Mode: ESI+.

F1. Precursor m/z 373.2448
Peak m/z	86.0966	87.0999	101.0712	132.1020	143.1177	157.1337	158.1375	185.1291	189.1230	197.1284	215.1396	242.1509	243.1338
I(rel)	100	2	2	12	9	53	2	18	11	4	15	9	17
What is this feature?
Likely formula C17H32N4O5 ([M+H]+, ion C17H33N4O5+). Likely class: Polypeptides. tR 2.8 min.
Peak assignments: 86.0966 C5H12N+; 132.1020 C6H14NO2+; 143.1177 C7H15N2O+; 157.1337 C8H17N2O+; 185.1291 C9H17N2O2+; 189.1230 C8H17N2O3+; 197.1284 C10H17N2O2+; 215.1396 C10H19N2O3+; 242.1509 C11H20N3O3+; 243.1338 C11H19N2O4+

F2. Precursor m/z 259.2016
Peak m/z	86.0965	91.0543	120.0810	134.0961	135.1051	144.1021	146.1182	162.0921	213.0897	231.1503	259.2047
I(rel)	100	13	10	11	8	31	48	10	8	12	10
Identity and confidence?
Likely formula C13H26N2O3 ([M+H]+, ion C13H27N2O3+). Likely class: Carboxylic acids and derivatives. tR 3.1 min.
Peak assignments: 86.0965 C5H12N+; 91.0543 C7H7+; 120.0810 C8H10N+; 134.0961 C9H12N+; 144.1021 C7H14NO2+; 146.1182 C7H16NO2+; 259.2047 C13H27N2O3+ (precursor)
Possible structures for C13H26N2O3 [M+H]+ (probability): Leu-leu-ome, COC(=O)C(CC(C)C)NC(=O)C(N)CC(C)C, p=0.10; something else, p=0.90

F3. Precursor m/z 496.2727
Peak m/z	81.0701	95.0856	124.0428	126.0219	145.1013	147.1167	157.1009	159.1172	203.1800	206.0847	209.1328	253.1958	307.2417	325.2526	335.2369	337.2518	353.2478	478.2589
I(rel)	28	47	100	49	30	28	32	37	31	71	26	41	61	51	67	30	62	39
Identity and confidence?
Composition C26H42NO6S+; not identified further. Likely class: Steroids and steroid derivatives. tR 3.8 min.
Peak assignments: 81.0701 C6H9+; 95.0856 C7H11+; 124.0428 C3H10NO2S+; 126.0219 C2H8NO3S+; 145.1013 C11H13+; 147.1167 C11H15+; 157.1009 C12H13+; 159.1172 C12H15+; 203.1800 C15H23+; 206.0847 C8H16NO3S+; 209.1328 C16H17+; 253.1958 C19H25+; 307.2417 C23H31+; 325.2526 C23H33O+; 335.2369 C24H31O+; 337.2518 C24H33O+; 353.2478 C24H33O2+

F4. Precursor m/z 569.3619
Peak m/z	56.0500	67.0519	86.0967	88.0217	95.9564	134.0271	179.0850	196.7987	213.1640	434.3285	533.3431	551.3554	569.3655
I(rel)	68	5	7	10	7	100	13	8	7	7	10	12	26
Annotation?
Likely formula C30H52N2O6S ([M+H]+, ion C30H53N2O6S+). Likely class: Steroids and steroid derivatives. tR 3.7 min.
Peak assignments: 56.0500 C3H6N+; 86.0967 C5H12N+; 88.0217 C3H6NS+; 134.0271 C4H8NO2S+; 213.1640 C16H21+; 533.3431 C30H49N2O4S+; 569.3655 C30H53N2O6S+ (precursor)

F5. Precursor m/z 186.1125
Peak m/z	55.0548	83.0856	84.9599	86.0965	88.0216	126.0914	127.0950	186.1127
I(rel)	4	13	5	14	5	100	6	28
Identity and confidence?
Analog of Levetiracetam acid (CCC(C(=O)O)N1CCCC1=O); mass difference +14.0157, +CH2. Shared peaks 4, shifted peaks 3. So [M+H]+ of C9H15NO3. Treat the relationship as a lead only. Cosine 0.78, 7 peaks. tR 2.7 min.
Peak assignments: 55.0548 C4H7+; 126.0914 C7H12NO+; 186.1127 C9H16NO3+ (precursor)

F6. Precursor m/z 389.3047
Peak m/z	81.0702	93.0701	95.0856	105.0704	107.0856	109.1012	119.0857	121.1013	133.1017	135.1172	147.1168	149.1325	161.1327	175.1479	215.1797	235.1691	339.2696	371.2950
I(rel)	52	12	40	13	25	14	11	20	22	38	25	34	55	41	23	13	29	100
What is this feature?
Composition C25H41O3+; not identified further. Likely class: Steroids and steroid derivatives. tR 6.0 min.
Peak assignments: 81.0702 C6H9+; 93.0701 C7H9+; 95.0856 C7H11+; 105.0704 C8H9+; 107.0856 C8H11+; 109.1012 C8H13+; 119.0857 C9H11+; 121.1013 C9H13+; 133.1017 C10H13+; 135.1172 C10H15+; 147.1168 C11H15+; 149.1325 C11H17+; 161.1327 C12H17+; 175.1479 C13H19+; 215.1797 C16H23+; 235.1691 C15H23O2+; 339.2696 C24H35O+; 371.2950 C25H39O2+
Possible structures for C25H42O4 [M+H-H2O]+ (probability): Methyl Deoxycholate, COC(=O)CCC(C)C1CCC2C3CCC4CC(O)CCC4(C)C3CC(O)C12C, p=0.23; COC1CCC2(C)C(CCC3C2CC(O)C2(C)C(C(C)CCC(=O)O)CCC32)C1, p=0.03; something else, p=0.74

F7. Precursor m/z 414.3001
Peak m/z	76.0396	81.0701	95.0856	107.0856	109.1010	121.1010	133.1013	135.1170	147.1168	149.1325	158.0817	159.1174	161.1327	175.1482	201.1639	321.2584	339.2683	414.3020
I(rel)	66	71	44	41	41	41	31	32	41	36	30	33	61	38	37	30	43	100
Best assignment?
Composition C26H40NO3+; not identified further. Likely class: Steroids and steroid derivatives. tR 4.6 min.
Peak assignments: 76.0396 C2H6NO2+; 81.0701 C6H9+; 95.0856 C7H11+; 107.0856 C8H11+; 109.1010 C8H13+; 121.1010 C9H13+; 133.1013 C10H13+; 135.1170 C10H15+; 147.1168 C11H15+; 149.1325 C11H17+; 158.0817 C7H12NO3+; 159.1174 C12H15+; 161.1327 C12H17+; 175.1482 C13H19+; 201.1639 C15H21+; 321.2584 C24H33+; 339.2683 C24H35O+; 414.3020 C26H40NO3+ (precursor)

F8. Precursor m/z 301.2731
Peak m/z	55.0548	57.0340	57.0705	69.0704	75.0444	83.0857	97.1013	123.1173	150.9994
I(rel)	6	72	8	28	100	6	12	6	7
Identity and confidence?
Likely formula C18H36O3 ([M+H]+, ion C18H37O3+). tR 6.6 min.
Peak assignments: 55.0548 C4H7+; 57.0340 C3H5O+; 57.0705 C4H9+; 69.0704 C5H9+; 75.0444 C3H7O2+; 83.0857 C6H11+; 97.1013 C7H13+; 123.1173 C9H15+

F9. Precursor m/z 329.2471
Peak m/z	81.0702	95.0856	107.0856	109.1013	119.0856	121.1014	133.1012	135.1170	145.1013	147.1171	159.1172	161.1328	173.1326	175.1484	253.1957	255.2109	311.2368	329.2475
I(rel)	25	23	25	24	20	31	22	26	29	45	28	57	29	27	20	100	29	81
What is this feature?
Level 3: related to the [M+H-H2O]+ ion of Androsterone, CC12CCC3C(CCC4CC(O)CCC43C)C1CCC2=O, with +C3H4O (+56.0262 Da). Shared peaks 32, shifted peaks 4. Ion formula C22H33O2+. Treat the relationship as a lead only. tR 4.5 min.
Peak assignments: 81.0702 C6H9+; 95.0856 C7H11+; 107.0856 C8H11+; 109.1013 C8H13+; 119.0856 C9H11+; 121.1014 C9H13+; 133.1012 C10H13+; 135.1170 C10H15+; 145.1013 C11H13+; 147.1171 C11H15+; 159.1172 C12H15+; 161.1328 C12H17+; 173.1326 C13H17+; 175.1484 C13H19+; 255.2109 C19H27+; 311.2368 C22H31O+; 329.2475 C22H33O2+ (precursor)

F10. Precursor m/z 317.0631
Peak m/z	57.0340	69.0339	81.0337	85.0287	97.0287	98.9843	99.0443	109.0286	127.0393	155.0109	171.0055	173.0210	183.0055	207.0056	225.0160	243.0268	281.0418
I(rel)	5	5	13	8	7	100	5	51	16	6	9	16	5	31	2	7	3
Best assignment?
Composition C9H18O10P+; not identified further. tR 6.7 min.
Peak assignments: 57.0340 C3H5O+; 69.0339 C4H5O+; 81.0337 C5H5O+; 85.0287 C4H5O2+; 97.0287 C5H5O2+; 98.9843 H4O4P+; 99.0443 C5H7O2+; 109.0286 C6H5O2+; 127.0393 C6H7O3+; 155.0109 C3H8O5P+; 171.0055 C3H8O6P+; 173.0210 C3H10O6P+; 183.0055 C4H8O6P+; 207.0056 C6H8O6P+; 243.0268 C6H12O8P+

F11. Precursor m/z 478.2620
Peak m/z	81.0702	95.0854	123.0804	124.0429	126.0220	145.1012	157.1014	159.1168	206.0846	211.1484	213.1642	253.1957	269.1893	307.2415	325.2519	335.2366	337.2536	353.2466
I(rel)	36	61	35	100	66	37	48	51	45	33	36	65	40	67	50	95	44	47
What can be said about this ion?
Composition C26H40NO5S+; not identified further. Likely class: Steroids and steroid derivatives. tR 3.8 min.
Peak assignments: 81.0702 C6H9+; 95.0854 C7H11+; 123.0804 C8H11O+; 124.0429 C3H10NO2S+; 126.0220 C2H8NO3S+; 145.1012 C11H13+; 157.1014 C12H13+; 159.1168 C12H15+; 206.0846 C8H16NO3S+; 211.1484 C16H19+; 213.1642 C16H21+; 253.1957 C19H25+; 269.1893 C19H25O+; 307.2415 C23H31+; 325.2519 C23H33O+; 335.2366 C24H31O+; 337.2536 C24H33O+; 353.2466 C24H33O2+

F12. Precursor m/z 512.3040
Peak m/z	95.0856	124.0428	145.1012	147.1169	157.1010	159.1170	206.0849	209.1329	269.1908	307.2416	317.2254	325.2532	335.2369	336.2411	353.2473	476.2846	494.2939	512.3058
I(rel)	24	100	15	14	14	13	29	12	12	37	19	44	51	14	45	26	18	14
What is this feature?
Level 3: related to the [M+H]+ ion of a known compound, CC(C=CC(=O)NCCS(=O)(=O)O)C1CCC2C3C(O)C(O)C4CC(O)CCC4(C)C3CCC12C, with +CH2 -O (-1.9793 Da). (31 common, 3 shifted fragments) That gives C27H45NO6S ([M+H]+). The formula is firmer than the structure. tR 4.2 min.
Peak assignments: 124.0428 C3H10NO2S+; 145.1012 C11H13+; 147.1169 C11H15+; 157.1010 C12H13+; 159.1170 C12H15+; 206.0849 C8H16NO3S+; 209.1329 C16H17+; 269.1908 C19H25O+; 317.2254 C24H29+; 325.2532 C23H33O+; 335.2369 C24H31O+; 353.2473 C24H33O2+; 476.2846 C27H42NO4S+; 512.3058 C27H46NO6S+ (precursor)

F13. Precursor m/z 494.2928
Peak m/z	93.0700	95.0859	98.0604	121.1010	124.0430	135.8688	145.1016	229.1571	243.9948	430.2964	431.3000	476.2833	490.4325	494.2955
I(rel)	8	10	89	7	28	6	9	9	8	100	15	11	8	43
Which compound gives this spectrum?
Composition C27H44NO5S+; not identified further. This ion alone may not settle the call. tR 4.2 min.
Peak assignments: 93.0700 C7H9+; 95.0859 C7H11+; 98.0604 C5H8NO+; 121.1010 C9H13+; 124.0430 C3H10NO2S+; 145.1016 C11H13+; 430.2964 C26H40NO4+; 476.2833 C27H42NO4S+; 494.2955 C27H44NO5S+ (precursor)

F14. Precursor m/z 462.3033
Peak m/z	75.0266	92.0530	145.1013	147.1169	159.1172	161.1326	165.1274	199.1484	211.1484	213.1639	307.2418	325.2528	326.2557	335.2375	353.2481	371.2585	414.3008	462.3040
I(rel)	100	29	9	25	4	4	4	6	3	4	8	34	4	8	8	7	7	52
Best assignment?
Likely formula C27H43NO3S ([M+H]+, ion C27H44NO3S+). Likely class: Steroids and steroid derivatives. tR 5.7 min.
Peak assignments: 75.0266 C3H7S+; 92.0530 C3H10NS+; 145.1013 C11H13+; 147.1169 C11H15+; 199.1484 C15H19+; 213.1639 C16H21+; 307.2418 C23H31+; 325.2528 C23H33O+; 335.2375 C24H31O+; 353.2481 C24H33O2+; 371.2585 C24H35O3+; 414.3008 C26H40NO3+; 462.3040 C27H44NO3S+ (precursor)

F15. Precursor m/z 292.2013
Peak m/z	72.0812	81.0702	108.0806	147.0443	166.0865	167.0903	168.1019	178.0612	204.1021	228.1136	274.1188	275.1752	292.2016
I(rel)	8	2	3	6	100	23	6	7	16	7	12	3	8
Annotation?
Composition C16H26N3O2+; not identified further. tR 3.0 min.
Peak assignments: 72.0812 C4H10N+; 147.0443 C9H7O2+; 166.0865 C9H12NO2+; 168.1019 C9H14NO2+; 178.0612 C8H8N3O2+; 204.1021 C12H14NO2+; 292.2016 C16H26N3O2+ (precursor)
Possible structures for C16H25N3O2 [M+H]+ (probability): NCCCCNCCCNC(=O)C=Cc1ccc(O)cc1 (in silico), p=0.13; p-Coumaroyl spermidine, NCCCNCCCCNC(=O)C=Cc1ccc(O)cc1, p=0.07; something else, p=0.80

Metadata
Organism: Rattus norvegicus
Acquired on: Q Exactive
Preparation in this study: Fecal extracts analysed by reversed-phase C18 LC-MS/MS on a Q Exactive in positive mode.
This injection: treatment: prebiotic diet; material: feces; setting: normal light-dark cycle
Project: ONR Primary - Rat - fecal
